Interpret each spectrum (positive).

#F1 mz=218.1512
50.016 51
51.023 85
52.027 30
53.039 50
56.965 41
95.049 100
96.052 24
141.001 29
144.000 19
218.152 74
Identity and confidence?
Ion formula C12H21NNaO+; adduct and structure open. Another ion of the same compound would help confirm this. It comes off at 249 s.
Assigned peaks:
- 50.016 = C4H2+•
- 51.023 = C4H3+
- 53.039 = C4H5+
- 95.049 = C6H7O+
- 218.152 = precursor

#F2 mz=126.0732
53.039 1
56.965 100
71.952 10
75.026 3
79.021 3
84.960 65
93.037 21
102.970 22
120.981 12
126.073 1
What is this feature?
Not annotated. It comes off at 251 s.

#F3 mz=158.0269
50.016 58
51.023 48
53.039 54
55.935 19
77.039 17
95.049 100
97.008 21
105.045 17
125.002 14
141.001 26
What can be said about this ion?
C6H7NO2S, [M+H]+: Benzenesulfonamide or an isomer (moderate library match). NS(=O)(=O)c1ccccc1. It comes off at 251 s.
Assigned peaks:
- 50.016 = C4H2+•
- 51.023 = C4H3+
- 53.039 = C4H5+
- 77.039 = C6H5+ (loss of H3NO2S)
- 95.049 = C6H7O+ (loss of HNOS)

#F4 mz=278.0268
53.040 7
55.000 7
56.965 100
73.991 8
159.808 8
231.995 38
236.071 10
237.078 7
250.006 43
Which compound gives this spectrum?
No confident match or formula. It comes off at 254 s.

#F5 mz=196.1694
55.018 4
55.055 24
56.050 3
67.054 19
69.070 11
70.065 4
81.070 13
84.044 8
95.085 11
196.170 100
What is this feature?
C12H22NO+; most likely C12H21NO as [M+H]+. No structure assigned. It comes off at 258 s.
Possible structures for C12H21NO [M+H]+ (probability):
- 5-[(E)-oct-1-enyl]pyrrolidin-2-one, CCCCCCC=CC1CCC(=O)N1 (0.17)
- not listed (0.83)
Assigned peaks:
- 55.018 = C3H3O+
- 55.055 = C4H7+
- 56.050 = C3H6N+
- 67.054 = C5H7+
- 69.070 = C5H9+
- 70.065 = C4H8N+
- 81.070 = C6H9+
- 84.044 = C4H6NO+
- 95.085 = C7H11+
- 196.170 = precursor

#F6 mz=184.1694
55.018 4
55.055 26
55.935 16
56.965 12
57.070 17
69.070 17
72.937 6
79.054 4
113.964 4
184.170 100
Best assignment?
Ion formula C11H22NO+; adduct and structure open. It comes off at 269 s.
Assigned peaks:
- 55.018 = C3H3O+
- 55.055 = C4H7+
- 57.070 = C4H9+
- 69.070 = C5H9+
- 79.054 = C6H7+
- 184.170 = precursor

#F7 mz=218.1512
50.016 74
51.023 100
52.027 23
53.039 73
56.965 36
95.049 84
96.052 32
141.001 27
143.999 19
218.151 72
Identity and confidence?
Ion formula C12H21NNaO+; adduct and structure open. Another ion of the same compound would help confirm this. It comes off at 272 s.
Assigned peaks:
- 50.016 = C4H2+•
- 51.023 = C4H3+
- 53.039 = C4H5+
- 95.049 = C6H7O+
- 218.151 = precursor

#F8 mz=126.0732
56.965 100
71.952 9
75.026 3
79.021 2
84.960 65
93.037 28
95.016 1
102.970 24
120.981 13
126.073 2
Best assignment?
Unassigned. It comes off at 274 s.

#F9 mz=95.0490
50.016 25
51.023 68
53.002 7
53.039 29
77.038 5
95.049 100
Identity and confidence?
Ion formula C6H7O+; adduct and structure open. Possibly formed in the source. It comes off at 274 s.
Assigned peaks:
- 50.016 = C4H2+•
- 51.023 = C4H3+ (loss of C2H4O)
- 53.002 = C3HO+ (loss of C3H6)
- 53.039 = C4H5+ (loss of C2H2O)
- 77.038 = C6H5+ (loss of H2O)
- 95.049 = precursor

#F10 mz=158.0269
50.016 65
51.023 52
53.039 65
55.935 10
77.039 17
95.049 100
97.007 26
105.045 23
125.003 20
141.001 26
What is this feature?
Formula C6H7NO2S, ion [M+H]+. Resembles Benzenesulfonamide (NS(=O)(=O)c1ccccc1) but not peak for peak; possibly an isomer. It comes off at 274 s.
Assigned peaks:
- 50.016 = C4H2+•
- 51.023 = C4H3+
- 53.039 = C4H5+
- 77.039 = C6H5+ (loss of H3NO2S)
- 95.049 = C6H7O+ (loss of HNOS)

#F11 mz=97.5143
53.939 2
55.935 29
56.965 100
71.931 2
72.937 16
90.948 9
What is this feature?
Not annotated. It comes off at 281 s.

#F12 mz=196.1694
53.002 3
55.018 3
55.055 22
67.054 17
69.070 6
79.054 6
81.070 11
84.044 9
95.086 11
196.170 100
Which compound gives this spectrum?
C12H22NO+; most likely C12H21NO as [M+H]+. No structure assigned. It comes off at 282 s.
Possible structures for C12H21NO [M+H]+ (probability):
- 5-[(E)-oct-1-enyl]pyrrolidin-2-one, CCCCCCC=CC1CCC(=O)N1 (0.16)
- not listed (0.84)
Assigned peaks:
- 53.002 = C3HO+
- 55.018 = C3H3O+
- 55.055 = C4H7+
- 67.054 = C5H7+
- 69.070 = C5H9+
- 79.054 = C6H7+
- 81.070 = C6H9+
- 84.044 = C4H6NO+
- 95.086 = C7H11+
- 196.170 = precursor

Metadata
Sample origin: Homo sapiens
MS platform: Q Exactive
Sample: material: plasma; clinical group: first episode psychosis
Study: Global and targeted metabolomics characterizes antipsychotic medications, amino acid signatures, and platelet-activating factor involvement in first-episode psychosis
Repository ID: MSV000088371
